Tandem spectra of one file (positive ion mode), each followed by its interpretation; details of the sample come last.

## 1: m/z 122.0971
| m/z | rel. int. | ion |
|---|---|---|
| 41.0419 | 40 |  |
| 51.0259 | 33 |  |
| 53.0405 | 92 |  |
| 65.0397 | 50 | C5H5+ (C3H7N lost) |
| 77.0398 | 421 |  |
| 78.0342 | 50 | C5H4N+ (C3H8 lost) |
| 79.0550 | 436 | C6H7+ (C2H5N lost) |
| 80.0501 | 61 | C5H6N+ (C3H6 lost) |
| 81.0705 | 73 | C6H9+ (C2H3N lost) |
| 92.0506 | 42 | C6H6N+ (C2H6 lost) |
| 106.0647 | 410 | C7H8N+ (CH4 lost) |
| 107.0723 | 212 | C7H9N+• |
| 120.0801 | 101 |  |
| 122.0957 | 999 | C8H12N+ precursor |
Result: Composition C8H12N+; not identified further. Class: Pyridines and derivatives. (p = 1.00). tR 690 s.

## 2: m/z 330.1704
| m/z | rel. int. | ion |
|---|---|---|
| 91.0545 | 293 | C7H7+ |
| 103.0541 | 155 | C8H7+ |
| 105.0700 | 928 |  |
| 107.0489 | 514 | C7H7O+ |
| 115.0538 | 183 | C9H7+ |
| 121.0653 | 331 | C8H9O+ |
| 133.0647 | 999 | C9H9O+ |
| 145.0650 | 167 | C10H9O+ |
| 147.0796 | 145 | C10H11O+ |
| 159.0790 | 191 |  |
| 163.0760 | 737 | C10H11O2+ |
| 177.0935 | 113 |  |
| 189.0903 | 239 | C12H13O2+ |
| 330.1682 | 121 | C19H24NO4+ precursor |
Result: C19H20O4, [M+NH4]+: 2,2`-{Methylenebis[(4,1-phenylene)oxymethylene]}bis(oxirane) or an isomer (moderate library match). c1cc(OCC2CO2)ccc1Cc1ccc(OCC2CO2)cc1. tR 690 s.

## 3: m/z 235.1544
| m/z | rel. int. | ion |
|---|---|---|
| 43.0191 | 13 |  |
| 45.0361 | 288 |  |
| 57.0699 | 67 | C4H9+ |
| 73.0292 | 999 | C3H5O2+ |
| 89.0598 | 193 | C4H9O2+ |
| 101.0571 | 128 |  |
Result: Likely formula C11H22O5 ([M+H]+, ion C11H23O5+). Class: Carboxylic acids and derivatives. (p = 0.99). tR 691 s.
Ranked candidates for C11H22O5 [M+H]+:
  2-[2-(2-butoxyethoxy)ethoxy]ethyl formate, CCCCOCCOCCOCCOC=O 0.23
  something else 0.77

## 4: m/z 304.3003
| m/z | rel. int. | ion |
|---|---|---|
| 58.0682 | 65 |  |
| 65.0395 | 41 | C5H5+ |
| 69.0721 | 40 |  |
| 91.0550 | 810 | C7H7+ |
| 94.0668 | 63 |  |
| 98.9858 | 19 |  |
| 212.2375 | 297 | C14H30N+ (C7H8 lost) |
| 304.3008 | 999 | C21H38N+ precursor |
Result: [M]+ of C21H38N: Benzododecinium, CCCCCCCCCCCC[N+](C)(C)Cc1ccccc1, or an isomer much like it. Class: Benzene and substituted derivatives. (p = 0.94). tR 691 s.
Ranked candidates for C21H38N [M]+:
  Benzododecinium, CCCCCCCCCCCC[N+](C)(C)Cc1ccccc1 0.48
  something else 0.52

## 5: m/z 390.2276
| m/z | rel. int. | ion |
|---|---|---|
| 91.0542 | 82 | C7H7+ |
| 105.0697 | 271 | C8H9+ |
| 107.0495 | 306 | C7H7O+ |
| 119.0870 | 80 |  |
| 121.0644 | 162 | C8H9O+ |
| 133.0641 | 999 | C9H9O+ |
| 135.0792 | 96 |  |
| 145.0652 | 161 | C10H9O+ |
| 147.0800 | 322 | C10H11O+ |
| 155.0706 | 91 | C8H11O3+ |
| 163.0747 | 293 | C10H11O2+ |
| 173.0819 | 197 | C8H13O4+ |
| 181.0864 | 240 | C10H13O3+ |
| 373.1838 | 280 |  |
Result: Composition C22H32NO5+; not identified further. (p = 0.99). tR 691 s.

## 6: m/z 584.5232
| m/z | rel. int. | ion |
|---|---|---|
| 83.0843 | 166 |  |
| 95.0854 | 77 | C7H11+ |
| 97.1022 | 112 | C7H13+ |
| 265.2602 | 121 |  |
| 285.2925 | 96 |  |
| 297.2445 | 59 |  |
| 311.2567 | 502 | C19H35O3+ |
| 313.2738 | 694 | C19H37O3+ |
| 318.3011 | 61 | C18H40NO3+ |
| 325.2775 | 206 |  |
| 409.3829 | 266 |  |
| 549.4853 | 999 | C35H65O4+ (H2O + NH3 lost) |
| 566.5421 | 839 |  |
| 566.5758 | 163 |  |
Result: DG 16:0_16:1, C35H66O5, [M+NH4]+; diacylglycerol by its class-specific fragments. Chain lengths come from the fragments; sn-positions and double-bond positions are open. tR 692 s.

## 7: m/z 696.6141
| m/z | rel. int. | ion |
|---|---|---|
| 299.2566 | 65 | C18H35O3+ |
| 355.3545 | 76 |  |
| 522.4525 | 49 | C32H60NO4+ |
| 540.4319 | 50 |  |
| 619.6125 | 339 |  |
| 637.6154 | 250 | C41H81O4+ (CHNO2 lost) |
| 637.6323 | 47 |  |
| 637.6600 | 54 |  |
| 647.6375 | 109 |  |
| 660.5902 | 83 | C42H78NO4+ (2 H2O lost) |
| 678.5662 | 70 |  |
| 678.6072 | 659 | C42H80NO5+ (H2O lost) |
| 678.6513 | 98 |  |
| 696.6098 | 999 | C42H82NO6+ precursor |
Result: Composition C42H82NO6+; not identified further. (p = 0.93). tR 701 s.

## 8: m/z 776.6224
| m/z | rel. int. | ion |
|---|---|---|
| 114.1314 | 26 |  |
| 327.2873 | 749 | C20H39O3+ |
| 355.2809 | 23 |  |
| 355.3222 | 185 | C22H43O3+ |
| 384.3248 | 191 | C26H42NO+ |
| 385.3094 | 120 | C26H41O2+ |
| 402.3592 | 123 | C23H48NO4+ |
| 579.5308 | 999 |  |
| 641.6005 | 140 |  |
| 663.6087 | 63 |  |
| 666.5847 | 125 |  |
| 667.6005 | 332 |  |
| 703.6381 | 97 |  |
| 718.5947 | 33 |  |
Result: monogalactosyldiacylglycerol; MGDG 17:0_17:0; C43H82O10; [M+NH4]+. The spectrum gives chain length, not branching or attachment site. tR 712 s.

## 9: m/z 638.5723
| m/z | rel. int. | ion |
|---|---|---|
| 100.1112 | 39 |  |
| 310.3095 | 39 |  |
| 339.2892 | 406 | C21H39O3+ |
| 355.3648 | 84 |  |
| 356.3795 | 42 |  |
| 365.3687 | 53 |  |
| 381.3823 | 213 |  |
| 382.3890 | 88 |  |
| 395.1743 | 33 |  |
| 509.4909 | 51 | C33H65O3+ |
| 603.5339 | 999 | C39H71O4+ (H2O + NH3 lost) |
| 603.5742 | 96 |  |
| 620.6087 | 805 |  |
| 621.4802 | 140 |  |
Result: Lipid: DG 18:1_18:1 (C39H72O5, [M+NH4]+). Chain lengths come from the fragments; sn-positions and double-bond positions are open. tR 714 s.

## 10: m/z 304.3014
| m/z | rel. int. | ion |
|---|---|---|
| 58.0673 | 89 |  |
| 69.0712 | 24 |  |
| 80.0506 | 39 | C5H6N+ |
| 91.0547 | 703 | C7H7+ |
| 94.0655 | 68 | C6H8N+ |
| 212.2385 | 488 | C14H30N+ (C7H8 lost) |
| 262.2248 | 90 |  |
| 304.3010 | 999 | C21H38N+ precursor |
Result: [M]+ of C21H38N: Benzododecinium, CCCCCCCCCCCC[N+](C)(C)Cc1ccccc1, or an isomer much like it. Class: Benzene and substituted derivatives. (p = 0.94). tR 719 s.
Ranked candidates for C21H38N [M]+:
  Benzododecinium, CCCCCCCCCCCC[N+](C)(C)Cc1ccccc1 0.47
  something else 0.53

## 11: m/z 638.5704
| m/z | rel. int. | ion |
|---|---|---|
| 81.0695 | 27 |  |
| 83.0847 | 22 |  |
| 107.0897 | 31 |  |
| 109.1034 | 37 |  |
| 135.1147 | 35 |  |
| 247.2494 | 44 |  |
| 265.2569 | 56 |  |
| 339.2870 | 999 |  |
| 355.3710 | 26 |  |
| 356.3712 | 39 |  |
| 603.5316 | 740 | C39H71O4+ (H2O + NH3 lost) |
| 620.5651 | 27 |  |
| 620.6124 | 158 |  |
| 621.5453 | 66 | C39H73O5+ (NH3 lost) |
Result: diacylglycerol; DG 18:1_18:1; C39H72O5; [M+NH4]+. Chain lengths come from the fragments; sn-positions and double-bond positions are open. tR 719 s.

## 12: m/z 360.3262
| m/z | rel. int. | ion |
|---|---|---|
| 94.0660 | 219 | C6H8N+ |
| 105.0316 | 52 |  |
| 276.2306 | 999 | C18H30NO+ (C6H12 lost) |
| 318.2602 | 90 |  |
| 318.2805 | 493 | C21H36NO+ (C3H6 lost) |
| 318.3099 | 90 |  |
| 360.3275 | 358 | C24H42NO+ precursor |
Result: Likely formula C24H41NO ([M+H]+, ion C24H42NO+). (p = 0.99). tR 725 s.
Ranked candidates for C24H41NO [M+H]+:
  CCCCCCCCCCCC(=O)Nc1c(C(C)C)cccc1C(C)C (in silico) 0.17
  something else 0.83

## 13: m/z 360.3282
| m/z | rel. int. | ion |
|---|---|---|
| 94.0654 | 343 | C6H8N+ |
| 136.1124 | 50 | C9H14N+ |
| 276.2336 | 999 | C18H30NO+ (C6H12 lost) |
| 318.2832 | 596 |  |
Result: Likely formula C24H41NO ([M+H]+, ion C24H42NO+). Class: Benzene and substituted derivatives. (p = 0.99). tR 727 s.
Ranked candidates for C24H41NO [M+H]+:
  CCCCCCCCCCCC(=O)Nc1c(C(C)C)cccc1C(C)C (in silico) 0.17
  something else 0.83

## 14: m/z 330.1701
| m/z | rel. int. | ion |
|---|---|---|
| 91.0545 | 255 | C7H7+ |
| 105.0700 | 717 |  |
| 107.0495 | 564 | C7H7O+ |
| 115.0543 | 111 | C9H7+ |
| 121.0646 | 321 | C8H9O+ |
| 131.0483 | 114 |  |
| 133.0651 | 999 | C9H9O+ |
| 145.0642 | 156 | C10H9O+ |
| 147.0796 | 126 | C10H11O+ |
| 159.0802 | 181 | C11H11O+ |
| 163.0755 | 528 | C10H11O2+ |
| 177.0915 | 158 |  |
| 189.0924 | 207 | C12H13O2+ |
| 330.1695 | 207 | C19H24NO4+ precursor |
Result: Level 3: C19H20O4 | [M+NH4]+ | 2,2`-{Methylenebis[(4,1-phenylene)oxymethylene]}bis(oxirane) or isomer | c1cc(OCC2CO2)ccc1Cc1ccc(OCC2CO2)cc1. tR 729 s.

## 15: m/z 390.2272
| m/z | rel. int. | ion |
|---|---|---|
| 91.0550 | 108 | C7H7+ |
| 105.0704 | 228 | C8H9+ |
| 107.0495 | 378 | C7H7O+ |
| 119.0855 | 80 | C9H11+ |
| 121.0653 | 169 | C8H9O+ |
| 133.0650 | 999 | C9H9O+ |
| 135.0807 | 77 | C9H11O+ |
| 145.0652 | 105 | C10H9O+ |
| 147.0811 | 346 | C10H11O+ |
| 155.0696 | 68 | C8H11O3+ |
| 163.0746 | 336 | C10H11O2+ |
| 173.0808 | 142 | C8H13O4+ |
| 181.0856 | 200 | C10H13O3+ |
| 373.1847 | 287 |  |
Result: Composition C22H32NO5+; not identified further. (p = 0.99). tR 729 s.

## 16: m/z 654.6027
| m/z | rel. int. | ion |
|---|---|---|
| 60.0471 | 16 |  |
| 133.0652 | 13 |  |
| 163.0763 | 16 |  |
| 245.2247 | 14 |  |
| 262.2538 | 125 | C18H32N+ |
| 263.2359 | 24 |  |
| 280.2630 | 124 | C18H34NO+ |
| 298.2733 | 68 | C18H36NO2+ |
| 325.1418 | 12 |  |
| 356.3539 | 27 |  |
| 600.5722 | 44 | C40H74NO2+ (3 H2O lost) |
| 618.5835 | 165 | C40H76NO3+ (2 H2O lost) |
| 636.5890 | 999 | C40H78NO4+ (H2O lost) |
| 654.6001 | 807 | C40H80NO5+ precursor |
Result: Composition C40H80NO5+; not identified further. (p = 1.00). tR 736 s.

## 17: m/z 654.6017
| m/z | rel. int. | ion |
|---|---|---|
| 133.0689 | 27 |  |
| 163.0764 | 31 |  |
| 262.2532 | 147 | C18H32N+ |
| 263.2386 | 58 | C18H31O+ |
| 280.2617 | 113 | C18H34NO+ |
| 298.2736 | 73 | C18H36NO2+ |
| 316.2814 | 43 |  |
| 356.3539 | 58 | C22H46NO2+ |
| 356.3807 | 25 |  |
| 600.5572 | 22 |  |
| 618.5651 | 39 |  |
| 618.5889 | 117 |  |
| 636.5919 | 999 | C40H78NO4+ (H2O lost) |
| 654.6006 | 887 | C40H80NO5+ precursor |
Result: Composition C40H80NO5+; not identified further. (p = 1.00). tR 737 s.

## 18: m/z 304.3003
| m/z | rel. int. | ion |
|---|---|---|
| 58.0683 | 113 |  |
| 65.0409 | 50 |  |
| 69.0712 | 42 |  |
| 83.0499 | 47 |  |
| 91.0548 | 795 | C7H7+ |
| 212.2389 | 389 | C14H30N+ (C7H8 lost) |
| 304.3008 | 999 | C21H38N+ precursor |
Result: [M]+ of C21H38N: Benzododecinium, CCCCCCCCCCCC[N+](C)(C)Cc1ccccc1, or an isomer much like it. Class: Benzene and substituted derivatives. (p = 0.95). tR 752 s.
Ranked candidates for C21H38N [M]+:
  Benzododecinium, CCCCCCCCCCCC[N+](C)(C)Cc1ccccc1 0.48
  something else 0.52

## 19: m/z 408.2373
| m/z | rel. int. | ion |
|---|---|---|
| 91.0542 | 86 | C7H7+ |
| 105.0702 | 223 | C8H9+ |
| 107.0504 | 475 |  |
| 117.0735 | 132 |  |
| 121.0651 | 246 | C8H9O+ |
| 133.0656 | 999 | C9H9O+ |
| 135.0834 | 89 |  |
| 145.0700 | 46 |  |
| 147.0811 | 325 | C10H11O+ |
| 149.0217 | 218 |  |
| 163.0763 | 146 | C10H11O2+ |
| 181.0869 | 438 | C10H13O3+ |
| 214.2579 | 75 |  |
| 349.1573 | 108 |  |
Result: Likely formula C22H30O6 ([M+NH4]+, ion C22H34NO6+). (p = 0.98). tR 752 s.

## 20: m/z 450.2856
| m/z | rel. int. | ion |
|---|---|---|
| 60.0841 | 145 |  |
| 105.0700 | 306 | C8H9+ |
| 107.0501 | 309 | C7H7O+ |
| 133.0648 | 999 | C9H9O+ |
| 145.0672 | 135 |  |
| 147.0812 | 747 | C10H11O+ |
| 165.0906 | 177 | C10H13O2+ |
| 181.0873 | 647 | C10H13O3+ |
| 223.1366 | 175 | C16H17N+• |
| 315.1843 | 162 | C19H25NO3+• |
| 349.1718 | 199 |  |
| 391.2148 | 231 |  |
| 433.2547 | 137 |  |
| 450.2835 | 129 | C25H40NO6+ precursor |
Result: Likely formula C25H36O6 ([M+NH4]+, ion C25H40NO6+). (p = 0.98). tR 752 s.

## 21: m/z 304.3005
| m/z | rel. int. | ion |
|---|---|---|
| 43.0571 | 11 |  |
| 58.0660 | 92 | C3H8N+ |
| 65.0366 | 9 |  |
| 65.0432 | 9 |  |
| 91.0553 | 755 | C7H7+ |
| 94.0649 | 19 |  |
| 212.2366 | 432 | C14H30N+ (C7H8 lost) |
| 262.2142 | 27 |  |
| 304.2992 | 999 | C21H38N+ precursor |
Result: [M]+ of C21H38N: Benzododecinium, CCCCCCCCCCCC[N+](C)(C)Cc1ccccc1, or an isomer much like it. Class: Benzene and substituted derivatives. (p = 0.95). tR 755 s.
Ranked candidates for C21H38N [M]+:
  Benzododecinium, CCCCCCCCCCCC[N+](C)(C)Cc1ccccc1 0.48
  something else 0.52

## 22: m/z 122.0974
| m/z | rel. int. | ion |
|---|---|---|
| 41.0423 | 38 |  |
| 53.0411 | 82 |  |
| 65.0400 | 66 |  |
| 66.0466 | 51 |  |
| 77.0391 | 390 | C6H5+ (C2H7N lost) |
| 78.0342 | 37 | C5H4N+ (C3H8 lost) |
| 79.0547 | 446 | C6H7+ (C2H5N lost) |
| 80.0495 | 55 | C5H6N+ (C3H6 lost) |
| 81.0699 | 56 | C6H9+ (C2H3N lost) |
| 92.0502 | 44 | C6H6N+ (C2H6 lost) |
| 106.0647 | 408 | C7H8N+ (CH4 lost) |
| 107.0725 | 207 | C7H9N+• |
| 120.0796 | 106 |  |
| 122.0954 | 999 | C8H12N+ precursor |
Result: Composition C8H12N+; not identified further. Class: Pyridines and derivatives. (p = 1.00). tR 808 s.

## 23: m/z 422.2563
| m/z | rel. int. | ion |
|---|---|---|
| 91.0552 | 341 | C7H7+ |
| 100.1112 | 124 |  |
| 105.0723 | 223 |  |
| 107.0513 | 863 |  |
| 121.0638 | 222 | C8H9O+ |
| 133.0657 | 999 | C9H9O+ |
| 145.0662 | 225 |  |
| 147.0820 | 583 |  |
| 163.0753 | 474 | C10H11O2+ |
| 181.0875 | 833 | C13H11N+• |
| 215.1294 | 182 | C11H19O4+ |
| 237.1532 | 191 |  |
| 277.1235 | 103 |  |
| 349.1658 | 174 | C19H25O6+ (C4H11N lost) |
Result: Composition C23H36NO6+; not identified further. (p = 0.99). tR 808 s.

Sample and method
Source given for the study: unidentified soil organisms
MS platform: TripleTOF 5600
Method: positive mode, TripleTOF 5600
Material: soil
Study: Nitrogen deposition soil samples
Tags: untargeted soil metabolomics
MassIVE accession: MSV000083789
